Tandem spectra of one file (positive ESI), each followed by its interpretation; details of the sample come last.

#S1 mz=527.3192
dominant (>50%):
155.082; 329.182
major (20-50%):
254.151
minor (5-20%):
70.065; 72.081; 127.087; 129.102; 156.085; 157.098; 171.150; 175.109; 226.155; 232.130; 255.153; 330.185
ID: Likely formula C24H42N6O7 ([M+H]+, ion C24H43N6O7+). Confidence 0.99. RT 2.9 min.
Structure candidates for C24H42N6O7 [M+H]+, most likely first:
- CC(C)C(N)C(=O)NC(C(=O)N1CCCC1C(=O)NCC(=O)NC(C(=O)NCC(=O)O)C(C)C)C(C)C (in silico): 0.22
- something else: 0.78

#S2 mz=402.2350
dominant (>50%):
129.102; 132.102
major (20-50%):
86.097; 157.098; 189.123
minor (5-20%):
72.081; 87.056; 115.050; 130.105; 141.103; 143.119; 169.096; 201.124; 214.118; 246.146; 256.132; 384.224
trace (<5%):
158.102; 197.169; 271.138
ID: Peaks explained: 189.123 C8H17N2O3+, 132.102 C6H14NO2+, 129.102 C6H13N2O+. Likely formula C17H31N5O6 ([M+H]+, ion C17H32N5O6+). Confidence 0.91. RT 2.9 min.
Structure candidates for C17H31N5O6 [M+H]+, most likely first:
- CC(C)CC(NC(=O)CNC(=O)CNC(=O)C(NC(=O)CN)C(C)C)C(=O)O (in silico): 0.19
- something else: 0.81

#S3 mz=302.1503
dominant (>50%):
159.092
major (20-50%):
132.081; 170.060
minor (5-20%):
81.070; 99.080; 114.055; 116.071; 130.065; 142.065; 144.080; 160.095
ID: Marker ions: 159.092 tryptophan immonium. Level 3: C16H19N3O3 | [M+H]+ | trp-pro or isomer | NC(Cc1c[nH]c2ccccc12)C(=O)N1CCCC1C(=O)O. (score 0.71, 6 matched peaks). RT 3.0 min.

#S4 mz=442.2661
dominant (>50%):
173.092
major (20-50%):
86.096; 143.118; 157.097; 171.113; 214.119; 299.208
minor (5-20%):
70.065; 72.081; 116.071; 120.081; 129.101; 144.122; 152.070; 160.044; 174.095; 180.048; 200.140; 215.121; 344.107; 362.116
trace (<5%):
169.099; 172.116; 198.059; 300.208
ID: Main product ions: 173.092 C7H13N2O3+, 143.118 C7H15N2O+. Likely formula C20H35N5O6 ([M+H]+, ion C20H36N5O6+). Likely class: Polypeptides. Confidence 0.94. RT 3.1 min.

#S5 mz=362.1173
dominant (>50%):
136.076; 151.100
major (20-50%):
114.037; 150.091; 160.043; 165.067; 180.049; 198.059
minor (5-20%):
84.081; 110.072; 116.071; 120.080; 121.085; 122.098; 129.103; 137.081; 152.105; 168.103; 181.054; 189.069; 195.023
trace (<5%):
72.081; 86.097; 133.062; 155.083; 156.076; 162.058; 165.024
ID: Fragments: 198.059 C9H12NO2S+, 180.049 C9H10NOS+, 160.043 C6H10NO2S+, 136.076 C8H10NO+. Likely formula C17H19N3O4S ([M+H]+, ion C17H20N3O4S+). Likely class: Benzimidazoles. Confidence 0.96. RT 3.1 min.
Structure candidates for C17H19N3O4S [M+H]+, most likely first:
- COc1ccc2[nH]c(S(=O)Cc3ncc(C)c(OC)c3C)nc2c1O: 0.18
- COc1ccc2c(c1)N=C(S(=O)Cc1ncc(C)c(OC)c1C)[NH+]2[O-]: 0.09
- something else: 0.73

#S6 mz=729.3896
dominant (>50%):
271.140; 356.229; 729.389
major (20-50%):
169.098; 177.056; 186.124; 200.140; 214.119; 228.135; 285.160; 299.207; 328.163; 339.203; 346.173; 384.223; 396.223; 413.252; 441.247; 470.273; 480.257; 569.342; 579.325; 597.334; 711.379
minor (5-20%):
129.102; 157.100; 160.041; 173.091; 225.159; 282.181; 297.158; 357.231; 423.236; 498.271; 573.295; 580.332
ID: Ion C36H51F2N8O6+; neutral C36H50F2N8O6, RDBE 15; structure open. RT 3.1 min.

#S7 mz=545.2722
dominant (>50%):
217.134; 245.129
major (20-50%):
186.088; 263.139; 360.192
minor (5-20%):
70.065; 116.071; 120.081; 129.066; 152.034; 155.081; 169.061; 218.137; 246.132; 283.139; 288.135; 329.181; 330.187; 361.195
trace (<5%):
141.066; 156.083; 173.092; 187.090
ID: Likely formula C26H36N6O7 ([M+H]+, ion C26H37N6O7+). Confidence 0.99. RT 3.2 min.
Structure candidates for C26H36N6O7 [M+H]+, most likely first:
- NCC(=O)NC(CCC(N)=O)C(=O)N1CCCC1C(=O)NC(Cc1ccccc1)C(=O)N1CCCC1C(=O)O (in silico): 0.23
- something else: 0.77

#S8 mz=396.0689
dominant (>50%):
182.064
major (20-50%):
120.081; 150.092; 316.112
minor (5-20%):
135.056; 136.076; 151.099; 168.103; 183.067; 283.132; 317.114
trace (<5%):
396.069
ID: Likely formula C16H17N3O5S2 ([M+H]+, ion C16H18N3O5S2+). Confidence 0.97. RT 3.2 min.
Structure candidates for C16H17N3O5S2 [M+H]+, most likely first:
- COc1c(C)cnc(CSc2nc3ccc(OS(=O)(=O)O)cc3[nH]2)c1C (in silico): 0.22
- something else: 0.78

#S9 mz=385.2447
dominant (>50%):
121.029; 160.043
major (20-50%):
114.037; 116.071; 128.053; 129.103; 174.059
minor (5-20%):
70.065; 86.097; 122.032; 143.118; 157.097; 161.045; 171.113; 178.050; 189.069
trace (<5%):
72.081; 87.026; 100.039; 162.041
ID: Likely formula C18H32N4O5 ([M+H]+, ion C18H33N4O5+). Confidence 0.91. RT 3.2 min.

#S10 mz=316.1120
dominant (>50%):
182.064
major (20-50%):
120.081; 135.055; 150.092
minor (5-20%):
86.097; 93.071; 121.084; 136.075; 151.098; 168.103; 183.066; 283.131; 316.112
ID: The ion is C16H18N3O2S+. Confidence 1.00. Possibly an in-source product of S8. RT 3.3 min.

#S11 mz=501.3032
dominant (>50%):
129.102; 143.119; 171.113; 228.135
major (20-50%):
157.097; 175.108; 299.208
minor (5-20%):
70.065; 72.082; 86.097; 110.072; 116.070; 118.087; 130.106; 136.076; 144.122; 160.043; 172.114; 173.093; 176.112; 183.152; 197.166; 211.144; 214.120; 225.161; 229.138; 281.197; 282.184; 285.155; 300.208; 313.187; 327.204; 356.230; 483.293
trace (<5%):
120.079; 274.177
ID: Fragment formulas: 228.135 C10H18N3O3+, 171.113 C8H15N2O2+, 129.102 C6H13N2O+. Likely formula C22H40N6O7 ([M+H]+, ion C22H41N6O7+). Confidence 0.93. RT 3.3 min.

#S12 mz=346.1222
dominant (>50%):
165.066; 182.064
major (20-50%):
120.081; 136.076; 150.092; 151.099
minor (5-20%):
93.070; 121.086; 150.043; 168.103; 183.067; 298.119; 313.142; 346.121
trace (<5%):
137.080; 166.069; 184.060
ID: Peaks explained: 182.064 C9H12NOS+, 165.066 C8H9N2O2+, 150.092 C9H12NO+. The ion is C17H20N3O3S+. Confidence 1.00. RT 3.3 min.

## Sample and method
Organism: Acinonyx jubatus
MS platform: maXis
Method: C18 positive ESI maXis
Health: healthy
Treatment: original diet (Special Beef)
Material: feces
Study: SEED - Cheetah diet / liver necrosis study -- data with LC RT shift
Tags: cheetah, liver, diet, food, fecal, retention time shift
